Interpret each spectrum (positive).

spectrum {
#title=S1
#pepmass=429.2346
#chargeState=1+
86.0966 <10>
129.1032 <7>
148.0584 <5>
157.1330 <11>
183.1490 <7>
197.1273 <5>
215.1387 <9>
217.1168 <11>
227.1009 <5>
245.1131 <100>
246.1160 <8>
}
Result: Ion C19H33N4O7+, likely [M+H]+ of C19H32N4O7; structure open. Class: Polypeptides. tR 121 s.
Assigned peaks: 86.0966 = C5H12N+; 129.1032 = C6H13N2O+; 157.1330 = C8H17N2O+; 183.1490 = C10H19N2O+; 197.1273 = C10H17N2O2+; 215.1387 = C10H19N2O3+; 217.1168 = C9H17N2O4+; 245.1131 = C10H17N2O5+
Possible structures for C19H32N4O7 [M+H]+ (probability): 0.09 CCC(C)C(NC(=O)C(C)N)C(=O)N1CCCC1C(=O)NC(CCC(=O)O)C(=O)O (in silico); 0.04 CC(C)CC(NC(=O)C(C)N)C(=O)N1CCCC1C(=O)NC(CCC(=O)O)C(=O)O (in silico); 0.87 none of these

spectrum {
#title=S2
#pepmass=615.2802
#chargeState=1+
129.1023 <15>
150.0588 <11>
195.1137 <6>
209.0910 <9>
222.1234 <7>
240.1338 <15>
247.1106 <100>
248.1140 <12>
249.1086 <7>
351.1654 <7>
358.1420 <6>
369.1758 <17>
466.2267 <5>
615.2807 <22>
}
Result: Ion C26H43N6O9S+, likely [M+H]+ of C26H42N6O9S; structure open. Class: Polypeptides. tR 123 s.
Assigned peaks: 129.1023 = C6H13N2O+; 150.0588 = C5H12NO2S+; 195.1137 = C10H15N2O2+; 209.0910 = C10H13N2O3+; 222.1234 = C11H16N3O2+; 240.1338 = C11H18N3O3+; 615.2807 = precursor
Possible structures for C26H42N6O9S [M+H]+ (probability): 0.23 CSCCC(NC(=O)C1CCCN1C(=O)C(CCC(=O)O)NC(=O)C(CCCCN)NC(=O)C1CCC(=O)N1)C(=O)O (in silico); 0.77 none of these

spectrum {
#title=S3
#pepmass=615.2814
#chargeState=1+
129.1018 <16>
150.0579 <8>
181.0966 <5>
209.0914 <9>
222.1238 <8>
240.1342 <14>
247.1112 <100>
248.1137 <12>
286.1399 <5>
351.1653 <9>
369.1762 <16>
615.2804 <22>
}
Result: Ion C26H43N6O9S+, likely [M+H]+ of C26H42N6O9S; structure open. tR 129 s.
Assigned peaks: 129.1018 = C6H13N2O+; 150.0579 = C5H12NO2S+; 181.0966 = C9H13N2O2+; 209.0914 = C10H13N2O3+; 222.1238 = C11H16N3O2+; 240.1342 = C11H18N3O3+; 615.2804 = precursor
Possible structures for C26H42N6O9S [M+H]+ (probability): 0.23 CSCCC(NC(=O)C1CCCN1C(=O)C(CCC(=O)O)NC(=O)C(CCCCN)NC(=O)C1CCC(=O)N1)C(=O)O (in silico); 0.77 none of these

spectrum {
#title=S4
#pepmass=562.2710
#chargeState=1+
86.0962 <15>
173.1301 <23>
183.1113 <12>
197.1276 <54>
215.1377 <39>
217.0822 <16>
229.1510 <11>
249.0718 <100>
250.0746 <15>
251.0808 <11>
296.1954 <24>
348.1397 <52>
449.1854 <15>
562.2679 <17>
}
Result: Ion C23H40N5O11+, likely [M+H]+ of C23H39N5O11; structure open. tR 136 s.
Assigned peaks: 86.0962 = C5H12N+; 173.1301 = C8H17N2O2+; 197.1276 = C10H17N2O2+; 217.0822 = C8H13N2O5+; 251.0808 = C15H11N2O2+; 449.1854 = C17H29N4O10+; 562.2679 = precursor

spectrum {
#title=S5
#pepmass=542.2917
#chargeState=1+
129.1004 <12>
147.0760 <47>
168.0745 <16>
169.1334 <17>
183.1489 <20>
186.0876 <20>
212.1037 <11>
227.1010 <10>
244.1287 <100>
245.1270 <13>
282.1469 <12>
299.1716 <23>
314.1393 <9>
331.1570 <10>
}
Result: Ion C23H40N7O8+, likely [M+H]+ of C23H39N7O8; structure open. Class: Polypeptides. tR 141 s.
Assigned peaks: 147.0760 = C5H11N2O3+; 169.1334 = C9H17N2O+; 183.1489 = C10H19N2O+; 186.0876 = C7H12N3O3+; 212.1037 = C9H14N3O3+; 314.1393 = C7H20N7O7+

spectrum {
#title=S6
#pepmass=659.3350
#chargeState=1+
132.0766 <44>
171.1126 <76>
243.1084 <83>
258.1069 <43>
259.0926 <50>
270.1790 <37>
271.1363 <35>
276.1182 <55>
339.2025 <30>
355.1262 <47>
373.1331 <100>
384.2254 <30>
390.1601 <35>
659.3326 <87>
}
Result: Ion C27H47N8O11+, likely [M+H]+ of C27H46N8O11; structure open. Class: Polypeptides. tR 142 s.
Assigned peaks: 132.0766 = C4H10N3O2+; 171.1126 = C8H15N2O2+; 659.3326 = precursor

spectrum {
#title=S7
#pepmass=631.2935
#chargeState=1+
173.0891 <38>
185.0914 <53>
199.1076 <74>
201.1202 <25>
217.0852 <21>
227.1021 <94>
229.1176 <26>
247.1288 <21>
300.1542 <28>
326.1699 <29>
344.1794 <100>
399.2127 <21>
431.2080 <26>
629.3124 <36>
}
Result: Ion C26H43N6O12+, likely [M+H]+ of C26H42N6O12; structure open. Class: Polypeptides. tR 146 s.
Assigned peaks: 185.0914 = C8H13N2O3+; 199.1076 = C9H15N2O3+

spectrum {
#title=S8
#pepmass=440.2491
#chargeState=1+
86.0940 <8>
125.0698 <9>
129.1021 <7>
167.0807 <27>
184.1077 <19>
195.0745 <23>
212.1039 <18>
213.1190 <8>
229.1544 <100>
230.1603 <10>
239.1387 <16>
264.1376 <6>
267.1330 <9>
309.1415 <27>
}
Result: Ion C20H34N5O6+, likely [M+H]+ of C20H33N5O6; structure open. tR 155 s.
Assigned peaks: 129.1021 = C6H13N2O+; 167.0807 = C8H11N2O2+; 184.1077 = C8H14N3O2+; 212.1039 = C9H14N3O3+; 213.1190 = C5H17N4O5+; 229.1544 = C11H21N2O3+; 239.1387 = C12H19N2O3+; 309.1415 = C15H21N2O5+

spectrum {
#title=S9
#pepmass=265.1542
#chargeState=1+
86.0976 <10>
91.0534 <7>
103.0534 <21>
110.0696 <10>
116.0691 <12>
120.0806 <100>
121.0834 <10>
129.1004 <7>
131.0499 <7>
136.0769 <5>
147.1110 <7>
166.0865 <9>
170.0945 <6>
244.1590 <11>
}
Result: Ion C14H21N2O3+, likely [M+H]+ of C14H20N2O3; structure open. Class: Carboxylic acids and derivatives. tR 158 s.
Assigned peaks: 86.0976 = C5H12N+; 91.0534 = C7H7+; 103.0534 = C8H7+; 116.0691 = C5H10NO2+; 120.0806 = C8H10N+; 131.0499 = C9H7O+; 136.0769 = C8H10NO+; 147.1110 = C6H15N2O2+; 166.0865 = C9H12NO2+

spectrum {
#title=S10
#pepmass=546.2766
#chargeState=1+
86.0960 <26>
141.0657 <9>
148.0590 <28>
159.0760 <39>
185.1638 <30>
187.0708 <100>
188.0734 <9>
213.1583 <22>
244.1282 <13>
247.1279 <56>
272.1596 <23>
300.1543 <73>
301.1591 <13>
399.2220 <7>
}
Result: Ion C23H40N5O10+, likely [M+H]+ of C23H39N5O10; structure open. tR 163 s.
Assigned peaks: 86.0960 = C5H12N+; 141.0657 = C6H9N2O2+; 159.0760 = C6H11N2O3+; 185.1638 = C10H21N2O+; 187.0708 = C7H11N2O4+; 247.1279 = C10H19N2O5+

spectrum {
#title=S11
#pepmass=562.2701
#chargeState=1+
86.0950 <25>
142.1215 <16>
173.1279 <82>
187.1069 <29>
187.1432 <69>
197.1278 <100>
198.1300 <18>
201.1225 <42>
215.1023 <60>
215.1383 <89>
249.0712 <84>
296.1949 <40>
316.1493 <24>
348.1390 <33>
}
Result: Ion C23H40N5O11+, likely [M+H]+ of C23H39N5O11; structure open. tR 164 s.
Assigned peaks: 86.0950 = C5H12N+; 173.1279 = C8H17N2O2+; 187.1069 = C8H15N2O3+; 187.1432 = C9H19N2O2+; 197.1278 = C10H17N2O2+; 201.1225 = C9H17N2O3+; 215.1023 = C9H15N2O4+; 215.1383 = C10H19N2O3+

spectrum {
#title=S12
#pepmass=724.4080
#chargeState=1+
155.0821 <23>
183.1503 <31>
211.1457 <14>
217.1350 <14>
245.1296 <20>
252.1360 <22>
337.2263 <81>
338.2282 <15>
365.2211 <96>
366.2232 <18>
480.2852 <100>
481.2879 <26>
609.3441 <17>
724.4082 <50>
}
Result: Ion C37H54N7O8+, likely [M+H]+ of C37H53N7O8; structure open. Class: Polypeptides. tR 226 s.
Assigned peaks: 155.0821 = C7H11N2O2+; 183.1503 = C10H19N2O+; 211.1457 = C11H19N2O2+; 217.1350 = C13H17N2O+; 245.1296 = C14H17N2O2+; 724.4082 = precursor
Possible structures for C37H53N7O8 [M+H]+ (probability): 0.15 CCC(C)C(NC(=O)C1CCCN1C(=O)CNC(=O)C1CCCN1C(=O)C(Cc1ccccc1)NC(=O)C1CCCN1)C(=O)N1CCCC1C(=O)O (in silico); 0.03 CC(C)CC(NC(=O)C1CCCN1C(=O)CNC(=O)C1CCCN1C(=O)C(Cc1ccccc1)NC(=O)C1CCCN1)C(=O)N1CCCC1C(=O)O (in silico); 0.82 none of these

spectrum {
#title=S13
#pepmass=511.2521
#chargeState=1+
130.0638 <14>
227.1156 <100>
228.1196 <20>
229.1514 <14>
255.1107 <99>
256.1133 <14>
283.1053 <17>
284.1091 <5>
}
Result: Ion C27H35N4O6+, likely [M+H]+ of C27H34N4O6; structure open. tR 270 s.
Assigned peaks: 130.0638 = C9H8N+

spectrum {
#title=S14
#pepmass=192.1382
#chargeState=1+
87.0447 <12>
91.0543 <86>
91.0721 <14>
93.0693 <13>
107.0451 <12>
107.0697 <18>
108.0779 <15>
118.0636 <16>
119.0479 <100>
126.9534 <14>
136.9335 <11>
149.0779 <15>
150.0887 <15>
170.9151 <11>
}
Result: Ion C12H18NO+, likely [M+H]+ of C12H17NO; structure open. Class: Benzene and substituted derivatives. tR 319 s.
Assigned peaks: 91.0543 = C7H7+; 93.0693 = C7H9+; 118.0636 = C8H8N+; 119.0479 = C8H7O+
Possible structures for C12H17NO [M+H]+ (probability): 0.25 DEET, CCN(CC)C(=O)c1cccc(C)c1; 0.75 none of these

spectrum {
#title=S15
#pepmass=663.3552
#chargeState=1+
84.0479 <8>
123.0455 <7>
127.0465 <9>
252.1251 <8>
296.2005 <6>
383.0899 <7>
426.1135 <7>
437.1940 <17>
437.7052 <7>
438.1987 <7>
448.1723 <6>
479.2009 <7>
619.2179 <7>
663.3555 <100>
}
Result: Formula C38H43FN8O2 ([M+H]+), rings plus double bonds: 21. No structure assigned. tR 369 s.
Assigned peaks: 123.0455 = C7H7O2+; 383.0899 = C22H12FN4O2+; 426.1135 = C22H13FN7O2+; 479.2009 = C28H24FN6O+; 663.3555 = precursor

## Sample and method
Source given for the study: environmental samples
Instrument: maXis
Preparation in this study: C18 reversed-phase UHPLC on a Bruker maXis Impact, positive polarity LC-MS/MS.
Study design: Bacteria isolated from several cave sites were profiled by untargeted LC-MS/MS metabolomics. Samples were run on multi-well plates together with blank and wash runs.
Setting: cave
Material: bacterial isolate
Data set: Cave Bacteria Metabolic Profiling
